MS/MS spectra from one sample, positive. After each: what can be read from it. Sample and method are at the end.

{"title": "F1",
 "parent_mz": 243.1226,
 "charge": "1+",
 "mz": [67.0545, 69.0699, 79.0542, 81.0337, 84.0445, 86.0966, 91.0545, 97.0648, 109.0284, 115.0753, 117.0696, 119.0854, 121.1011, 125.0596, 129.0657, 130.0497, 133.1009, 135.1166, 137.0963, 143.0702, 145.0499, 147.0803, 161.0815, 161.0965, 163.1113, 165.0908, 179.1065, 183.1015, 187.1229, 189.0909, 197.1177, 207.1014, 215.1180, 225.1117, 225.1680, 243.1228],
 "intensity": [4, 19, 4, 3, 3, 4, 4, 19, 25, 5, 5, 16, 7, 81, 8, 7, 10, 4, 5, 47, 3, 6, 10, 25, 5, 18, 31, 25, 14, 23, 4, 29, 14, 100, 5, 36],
 "assignment": ["", "C5H9+", "C6H7+", "", "", "", "", "C6H9O+", "C6H5O2+", "C6H11O2+", "C9H9+", "C9H11+", "C9H13+", "C7H9O2+", "", "", "C10H13+", "C10H15+", "C9H13O+", "C7H11O3+", "", "C10H11O+ loss of C2H8O4", "C7H13O4+ loss of C5H6O", "C11H13O+ loss of CH6O4", "C11H15O+ loss of CH4O4", "C10H13O2+ loss of C2H6O3", "C11H15O2+ loss of CH2O2 + H2O", "C10H15O3+ loss of C2H4O2", "", "C12H13O2+ loss of 3 H2O", "C11H17O3+ loss of CH2O2", "C12H15O3+ loss of 2 H2O", "", "C12H17O4+ loss of H2O", "", "C12H19O5+ (precursor)"]}
Composition C12H19O5+; not identified further. Confidence 1.00. RT 9.6 min.

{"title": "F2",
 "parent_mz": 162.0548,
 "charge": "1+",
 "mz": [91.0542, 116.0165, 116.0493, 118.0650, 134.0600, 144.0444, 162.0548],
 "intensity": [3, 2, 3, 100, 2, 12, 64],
 "assignment": ["C7H7+ loss of C2HNO2", "", "C8H6N+ loss of CH2O2", "C8H8N+ loss of CO2", "C8H8NO+ loss of CO", "C9H6NO+ loss of H2O", "C9H8NO2+ (precursor)"]}
Level 2: Indole-3-carboxylic acid | C9H7NO2 | [M+H]+ | O=C(O)c1c[nH]c2ccccc12. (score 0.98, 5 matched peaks). RT 9.7 min.

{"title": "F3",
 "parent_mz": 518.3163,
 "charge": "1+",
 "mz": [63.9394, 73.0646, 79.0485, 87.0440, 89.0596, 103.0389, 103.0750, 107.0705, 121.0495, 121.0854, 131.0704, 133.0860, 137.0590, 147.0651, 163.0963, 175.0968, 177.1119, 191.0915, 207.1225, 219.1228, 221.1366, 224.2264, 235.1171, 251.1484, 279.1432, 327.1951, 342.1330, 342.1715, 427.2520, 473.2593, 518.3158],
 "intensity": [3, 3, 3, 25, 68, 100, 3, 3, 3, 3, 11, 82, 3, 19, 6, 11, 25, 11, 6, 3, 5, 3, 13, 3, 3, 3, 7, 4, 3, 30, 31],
 "assignment": ["", "", "", "C4H7O2+", "C4H9O2+", "C4H7O3+", "", "", "", "", "C6H11O3+", "C6H13O3+", "", "C6H11O4+", "C7H15O4+", "C8H15O4+", "C8H17O4+", "C8H15O5+", "C9H19O5+", "", "", "", "C10H19O6+", "", "", "", "", "", "", "C20H41O12+ loss of C2H7N", "C22H48NO12+ (precursor)"]}
C22H48NO12+; most likely C22H44O12 as [M+NH4]+. No structure assigned. Likely class: Carboxylic acids and derivatives. Confidence 0.94. RT 9.7 min.
Chance of each structure for C22H44O12 [M+NH4]+: CCOC(=O)COCCOCCOCCOCCOCCOCCOCCOCCOCCO (in silico) (0.20); COC(=O)CCOCCOCCOCCOCCOCCOCCOCCOCCOCCO (0.03); not listed (0.77)

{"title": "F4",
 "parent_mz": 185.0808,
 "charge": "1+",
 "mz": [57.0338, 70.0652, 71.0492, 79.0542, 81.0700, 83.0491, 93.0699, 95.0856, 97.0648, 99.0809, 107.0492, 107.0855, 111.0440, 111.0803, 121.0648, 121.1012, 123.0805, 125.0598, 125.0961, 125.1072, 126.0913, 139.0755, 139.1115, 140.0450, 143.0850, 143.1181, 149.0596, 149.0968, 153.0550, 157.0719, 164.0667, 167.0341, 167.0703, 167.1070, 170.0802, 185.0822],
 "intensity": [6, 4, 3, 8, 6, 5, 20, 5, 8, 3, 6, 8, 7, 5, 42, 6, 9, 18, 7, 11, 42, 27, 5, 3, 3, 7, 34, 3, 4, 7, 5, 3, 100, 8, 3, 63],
 "assignment": ["C3H5O+", "", "", "C6H7+", "C6H9+", "C5H7O+", "C7H9+ loss of C2H4O4", "C7H11+ loss of C2H2O4", "C6H9O+ loss of C3H4O3", "", "C7H7O+ loss of C2H6O3", "C8H11+ loss of CH2O4", "C6H7O2+ loss of C3H6O2", "C7H11O+ loss of C2H2O3", "C8H9O+ loss of CH2O2 + H2O", "", "C8H11O+ loss of CH2O3", "C7H9O2+ loss of C2H4O2", "", "", "", "C8H11O2+ loss of CH2O2", "", "", "", "", "C9H9O2+ loss of 2 H2O", "", "", "", "", "", "C9H11O3+ loss of H2O", "", "", "C9H13O4+ (precursor)"]}
Composition C9H13O4+; not identified further. Confidence 1.00. RT 9.7 min.

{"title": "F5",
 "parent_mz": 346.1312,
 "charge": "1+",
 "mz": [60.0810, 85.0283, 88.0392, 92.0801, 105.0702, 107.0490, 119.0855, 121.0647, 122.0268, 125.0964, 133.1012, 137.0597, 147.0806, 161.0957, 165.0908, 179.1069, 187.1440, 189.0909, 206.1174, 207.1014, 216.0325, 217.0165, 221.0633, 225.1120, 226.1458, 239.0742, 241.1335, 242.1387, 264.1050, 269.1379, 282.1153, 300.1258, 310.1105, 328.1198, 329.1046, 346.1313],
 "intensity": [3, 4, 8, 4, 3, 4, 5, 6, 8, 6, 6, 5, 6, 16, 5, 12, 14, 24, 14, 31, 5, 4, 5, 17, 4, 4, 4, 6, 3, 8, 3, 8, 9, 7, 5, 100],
 "assignment": ["C3H10N+", "C4H5O2+", "C3H6NO2+", "", "C8H9+", "C7H7O+", "C9H11+", "C8H9O+", "C3H8NO2S+", "C8H13O+", "C10H13+", "C8H9O2+", "C10H11O+", "C11H13O+", "C10H13O2+", "C11H15O2+", "", "C12H13O2+", "C12H16NO2+", "C12H15O3+", "C8H10NO4S+", "C8H9O5S+", "C12H13O2S+", "C12H17O4+", "", "C12H15O3S+", "", "C12H20NO4+", "C14H18NO2S+ loss of CH6O4", "C14H21O5+ loss of CH3NOS", "C14H20NO3S+ loss of CH2O2 + H2O", "C14H22NO4S+ loss of CH2O2", "C15H20NO4S+ loss of 2 H2O", "", "C15H21O6S+ loss of NH3", "C15H24NO6S+ (precursor)"]}
C15H24NO6S+; most likely C15H23NO6S as [M+H]+. No structure assigned. Confidence 0.82. RT 9.7 min.

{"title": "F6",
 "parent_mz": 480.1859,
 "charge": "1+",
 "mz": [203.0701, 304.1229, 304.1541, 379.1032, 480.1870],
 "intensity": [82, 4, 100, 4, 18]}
No annotation. RT 9.7 min.

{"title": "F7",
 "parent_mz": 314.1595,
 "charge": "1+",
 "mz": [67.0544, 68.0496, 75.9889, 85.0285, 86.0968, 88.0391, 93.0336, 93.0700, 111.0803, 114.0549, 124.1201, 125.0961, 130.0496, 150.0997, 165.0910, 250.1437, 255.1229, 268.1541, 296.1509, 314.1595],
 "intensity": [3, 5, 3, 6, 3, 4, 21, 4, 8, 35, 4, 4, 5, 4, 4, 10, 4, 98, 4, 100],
 "assignment": ["", "C4H6N+", "", "C4H5O2+", "", "C3H6NO2+", "C6H5O+", "C7H9+", "C7H11O+", "C5H8NO2+", "", "", "C5H8NO3+", "", "", "C14H20NO3+ loss of CH2O2 + H2O", "", "C14H22NO4+ loss of CH2O2", "", "C15H24NO6+ (precursor)"]}
C15H24NO6+; most likely C15H23NO6 as [M+H]+. No structure assigned. Likely class: Carboxylic acids and derivatives. Confidence 0.87. RT 9.7 min.
Chance of each structure for C15H23NO6 [M+H]+: CC(=CCCC(C)C(=O)O)C1CNC(C(=O)O)C1CC(=O)O (0.16); not listed (0.84)

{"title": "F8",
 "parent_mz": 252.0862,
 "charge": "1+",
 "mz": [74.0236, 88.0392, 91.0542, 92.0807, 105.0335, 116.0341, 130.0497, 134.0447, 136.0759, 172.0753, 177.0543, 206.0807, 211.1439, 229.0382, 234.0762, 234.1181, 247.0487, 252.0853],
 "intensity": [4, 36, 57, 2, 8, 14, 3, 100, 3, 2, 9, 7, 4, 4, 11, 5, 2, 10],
 "assignment": ["C2H4NO2+", "C3H6NO2+", "C7H7+ benzyl/tropylium", "", "", "C4H6NO3+", "", "C4H8NO4+", "C8H10NO+", "", "", "C11H12NO3+ loss of CH2O2", "", "", "C12H12NO4+ loss of H2O", "", "", "C12H14NO5+ (precursor)"]}
[M+H]+, C12H13NO5, O=C(O)CC(NC(=O)Cc1ccccc1)C(=O)O, Phenylacetylaspartic acid [level 2] No standard was run, so an isomer is possible. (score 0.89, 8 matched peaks). RT 9.7 min.

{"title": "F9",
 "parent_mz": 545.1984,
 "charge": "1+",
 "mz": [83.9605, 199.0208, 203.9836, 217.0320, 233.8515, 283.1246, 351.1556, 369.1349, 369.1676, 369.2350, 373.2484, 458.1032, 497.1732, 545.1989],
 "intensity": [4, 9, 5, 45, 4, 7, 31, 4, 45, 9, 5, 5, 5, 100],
 "assignment": ["", "C6H8NaO6+", "", "C6H10NaO7+", "", "", "C20H24NaO4+", "", "C20H26NaO5+", "", "", "", "", "C26H34NaO11+ (precursor)"]}
C26H34NaO11+; most likely C26H34O11 as [M+Na]+. No structure assigned. Confidence 0.96. RT 9.7 min.

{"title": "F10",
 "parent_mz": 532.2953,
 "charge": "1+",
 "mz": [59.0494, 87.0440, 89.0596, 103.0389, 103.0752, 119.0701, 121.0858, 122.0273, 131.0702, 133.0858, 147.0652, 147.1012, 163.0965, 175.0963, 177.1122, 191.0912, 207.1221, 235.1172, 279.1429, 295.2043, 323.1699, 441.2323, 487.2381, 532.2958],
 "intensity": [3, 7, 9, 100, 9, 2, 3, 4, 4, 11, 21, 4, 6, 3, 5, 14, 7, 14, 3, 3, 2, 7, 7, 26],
 "assignment": ["", "C4H7O2+", "C4H9O2+", "C4H7O3+", "C5H11O2+", "", "", "", "C6H11O3+", "C6H13O3+", "C6H11O4+", "C7H15O3+", "C7H15O4+", "", "C8H17O4+", "C8H15O5+", "C9H19O5+", "C10H19O6+", "", "", "", "C19H37O11+ loss of C3H9NO2", "C20H39O13+ loss of C2H7N", "C22H46NO13+ (precursor)"]}
C22H46NO13+; most likely C22H42O13 as [M+NH4]+. No structure assigned. Confidence 0.96. RT 9.7 min.
Chance of each structure for C22H42O13 [M+NH4]+: COC(=O)CCOCCOCCOCCOCCOCCOCCOCCOCCOCC(=O)O (0.21); O=CCOCCOCCOCCOCCOCCOCCOCCOCCOCCOCC(=O)O (0.18); COC(=O)COCCOCCOCCOCCOCCOCCOCCOCCOCC(=O)OC (0.06); CC(=O)OCCOCCOCCOCCOCCOCCOCCOCCOCCOCC(=O)O (0.06); not listed (0.49)

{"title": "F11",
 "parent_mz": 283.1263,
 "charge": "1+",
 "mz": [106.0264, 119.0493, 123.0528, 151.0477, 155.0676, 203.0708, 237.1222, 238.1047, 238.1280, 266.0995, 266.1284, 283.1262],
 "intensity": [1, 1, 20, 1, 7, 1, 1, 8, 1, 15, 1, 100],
 "assignment": ["C4H5NNaO+", "C8H7O+", "C4H8N2NaO+", "C5H8N2NaO2+", "C6H12NaO3+", "", "", "C10H17NNaO4+ loss of CH3NO", "", "C11H17NNaO5+ loss of NH3", "", "C11H20N2NaO5+ (precursor)"]}
C11H20N2NaO5+; most likely C11H20N2O5 as [M+Na]+. No structure assigned. Likely class: Carboxylic acids and derivatives. Confidence 0.96. RT 9.7 min.
Chance of each structure for C11H20N2O5 [M+Na]+: NC(=O)CCC(NC(=O)CCCCCO)C(=O)O (in silico) (0.09); 5-amino-2-[(2-butoxyacetyl)amino]-5-oxopentanoic acid, CCCCOCC(=O)NC(CCC(N)=O)C(=O)O (0.04); not listed (0.87)

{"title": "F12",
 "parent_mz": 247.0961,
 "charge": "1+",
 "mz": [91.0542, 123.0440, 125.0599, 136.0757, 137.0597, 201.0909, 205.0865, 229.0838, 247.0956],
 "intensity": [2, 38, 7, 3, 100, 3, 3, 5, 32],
 "assignment": ["", "C7H7O2+", "C7H9O2+", "", "C8H9O2+", "", "", "", "C14H15O4+ (precursor)"]}
C14H15O4+; most likely C14H14O4 as [M+H]+. No structure assigned. Confidence 0.96. RT 9.7 min.
Chance of each structure for C14H14O4 [M+H]+: 5-[2-(3,5-dihydroxyphenyl)ethyl]benzene-1,3-diol, Oc1cc(O)cc(CCc2cc(O)cc(O)c2)c1 (0.14); 4-[2-(3,5-dihydroxyphenyl)ethyl]benzene-1,3-diol, Oc1cc(O)cc(CCc2ccc(O)cc2O)c1 (0.10); Oc1cc(O)cc(CCc2ccc(O)c(O)c2)c1 (0.08); not listed (0.68)

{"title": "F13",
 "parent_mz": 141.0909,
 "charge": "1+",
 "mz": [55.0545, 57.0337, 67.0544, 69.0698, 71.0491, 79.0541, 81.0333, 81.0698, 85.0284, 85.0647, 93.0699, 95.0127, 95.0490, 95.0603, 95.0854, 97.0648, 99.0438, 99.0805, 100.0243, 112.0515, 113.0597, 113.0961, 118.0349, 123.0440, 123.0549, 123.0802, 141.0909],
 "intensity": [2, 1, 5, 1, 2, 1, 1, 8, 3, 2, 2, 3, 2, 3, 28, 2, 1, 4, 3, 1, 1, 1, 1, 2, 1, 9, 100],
 "assignment": ["C4H7+ loss of C4H6O2", "C3H5O+ loss of C5H8O", "C5H7+ loss of C3H6O2", "C5H9+ loss of C3H4O2", "C4H7O+ loss of C4H6O", "", "", "C6H9+ loss of C2H4O2", "C4H5O2+ loss of C4H8", "C5H9O+ loss of C3H4O", "C7H9+ loss of CH4O2", "", "C6H7O+ loss of C2H6O", "", "C7H11+ loss of CH2O2", "C6H9O+ loss of C2H4O", "C5H7O2+ loss of C3H6", "C6H11O+ loss of C2H2O", "", "", "", "", "", "", "", "C8H11O+ loss of H2O", "C8H13O2+ (precursor)"]}
Composition C8H13O2+; not identified further. Confidence 1.00. RT 9.7 min.

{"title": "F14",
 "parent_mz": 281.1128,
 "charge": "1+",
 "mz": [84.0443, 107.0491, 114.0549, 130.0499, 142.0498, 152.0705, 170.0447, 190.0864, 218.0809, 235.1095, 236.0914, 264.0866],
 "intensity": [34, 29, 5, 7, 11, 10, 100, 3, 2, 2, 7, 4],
 "assignment": ["C4H6NO+", "C7H7O+", "C5H8NO2+", "C5H8NO3+", "C6H8NO3+", "C8H10NO2+", "C7H8NO4+", "", "", "", "C12H14NO4+ loss of CH3NO", "C13H14NO5+ loss of NH3"]}
C13H17N2O5+; most likely C13H16N2O5 as [M+H]+. No structure assigned. Confidence 0.97. RT 9.8 min.
Chance of each structure for C13H16N2O5 [M+H]+: 5-amino-5-oxo-2-[(2-phenoxyacetyl)amino]pentanoic acid, NC(=O)CCC(NC(=O)COc1ccccc1)C(=O)O (in silico) (0.22); not listed (0.78)

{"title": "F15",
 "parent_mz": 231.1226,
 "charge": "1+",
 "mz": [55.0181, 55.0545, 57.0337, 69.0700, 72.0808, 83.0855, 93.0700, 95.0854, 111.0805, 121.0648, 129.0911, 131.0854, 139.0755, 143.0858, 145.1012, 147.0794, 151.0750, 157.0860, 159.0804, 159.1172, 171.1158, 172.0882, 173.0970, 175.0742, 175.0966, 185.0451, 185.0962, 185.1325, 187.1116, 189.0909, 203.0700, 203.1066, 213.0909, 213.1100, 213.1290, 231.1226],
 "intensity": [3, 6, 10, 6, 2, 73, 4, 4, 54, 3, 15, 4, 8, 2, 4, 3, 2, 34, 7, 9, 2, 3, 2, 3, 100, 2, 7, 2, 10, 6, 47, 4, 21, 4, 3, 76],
 "assignment": ["", "C4H7+", "C3H5O+", "C5H9+", "", "C6H11+", "C7H9+", "C7H11+", "C7H11O+", "", "C7H13O2+", "", "C8H11O2+ loss of C3H8O3", "", "", "", "", "C8H13O3+ loss of C3H6O2", "C11H11O+ loss of H8O4", "", "", "", "", "", "C8H15O4+ loss of C3H4O", "", "", "", "", "", "", "", "", "", "", "C11H19O5+ (precursor)"]}
Composition C11H19O5+; not identified further. Confidence 0.99. RT 9.8 min.
Chance of each structure for C11H18O5 [M+H]+: 8-(oxiran-2-ylmethoxy)-8-oxooctanoic acid, O=C(O)CCCCCCC(=O)OCC1CO1 (0.26); not listed (0.74)

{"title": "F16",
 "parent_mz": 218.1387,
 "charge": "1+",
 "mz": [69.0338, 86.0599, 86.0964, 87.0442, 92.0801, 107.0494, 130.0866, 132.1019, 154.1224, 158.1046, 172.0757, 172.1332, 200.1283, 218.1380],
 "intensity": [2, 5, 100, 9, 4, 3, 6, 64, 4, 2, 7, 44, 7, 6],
 "assignment": ["C4H5O+", "", "C5H12N+", "C4H7O2+", "", "", "C6H12NO2+ loss of C4H8O2", "C6H14NO2+ loss of C4H6O2", "C9H16NO+ loss of CH2O2 + H2O", "", "", "C9H18NO2+ loss of CH2O2", "C10H18NO3+ loss of H2O", "C10H20NO4+ (precursor)"]}
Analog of 3-hydroxybutyroyl 2-aminopentanoic acid (CCCC(NC(=O)CC(C)O)C(=O)O); mass difference +14.0157, +CH2. So [M+H]+ of C10H19NO4. Likely change: one more CH2 (methylated form or homolog). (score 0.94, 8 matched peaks). RT 9.8 min.

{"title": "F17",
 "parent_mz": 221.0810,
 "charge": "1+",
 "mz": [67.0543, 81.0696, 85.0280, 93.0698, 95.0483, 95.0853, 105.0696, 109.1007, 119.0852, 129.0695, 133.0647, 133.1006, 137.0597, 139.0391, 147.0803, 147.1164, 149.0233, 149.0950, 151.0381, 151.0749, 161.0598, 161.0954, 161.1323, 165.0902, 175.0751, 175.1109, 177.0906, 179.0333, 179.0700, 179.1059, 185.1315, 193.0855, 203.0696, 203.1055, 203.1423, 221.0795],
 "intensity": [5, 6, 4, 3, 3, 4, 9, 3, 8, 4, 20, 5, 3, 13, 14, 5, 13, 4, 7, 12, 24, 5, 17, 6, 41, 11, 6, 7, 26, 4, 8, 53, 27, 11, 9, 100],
 "assignment": ["C5H7+", "C6H9+", "C4H5O2+", "C7H9+", "C6H7O+", "", "C8H9+", "", "C9H11+", "C10H9+ loss of C2H4O4", "C9H9O+ loss of C3H4O3", "C10H13+ loss of C2O4", "C8H9O2+ loss of C4H4O2", "C7H7O3+ loss of C5H6O", "C10H11O+ loss of C2H2O3", "", "C8H5O3+ loss of C4H8O", "", "C8H7O3+ loss of C4H6O", "C9H11O2+ loss of C3H2O2", "C10H9O2+ loss of C2H4O2", "", "", "C10H13O2+ loss of C2O2", "C11H11O2+ loss of CH2O2", "", "C11H13O2+ loss of CO2", "C9H7O4+ loss of C3H6", "C10H11O3+ loss of C2H2O", "", "", "C11H13O3+ loss of CO", "C12H11O3+ loss of H2O", "", "", "C12H13O4+ (precursor)"]}
Composition C12H13O4+; not identified further. Confidence 1.00. RT 9.8 min.

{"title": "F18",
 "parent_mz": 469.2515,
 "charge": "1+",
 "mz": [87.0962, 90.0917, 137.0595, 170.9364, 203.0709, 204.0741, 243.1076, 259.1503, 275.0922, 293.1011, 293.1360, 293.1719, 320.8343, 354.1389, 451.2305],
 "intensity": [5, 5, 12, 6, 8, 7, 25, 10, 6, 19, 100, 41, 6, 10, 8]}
Unassigned. RT 9.8 min.

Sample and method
Source: Homo sapiens
Material: urine
Treatment: smokers
Method: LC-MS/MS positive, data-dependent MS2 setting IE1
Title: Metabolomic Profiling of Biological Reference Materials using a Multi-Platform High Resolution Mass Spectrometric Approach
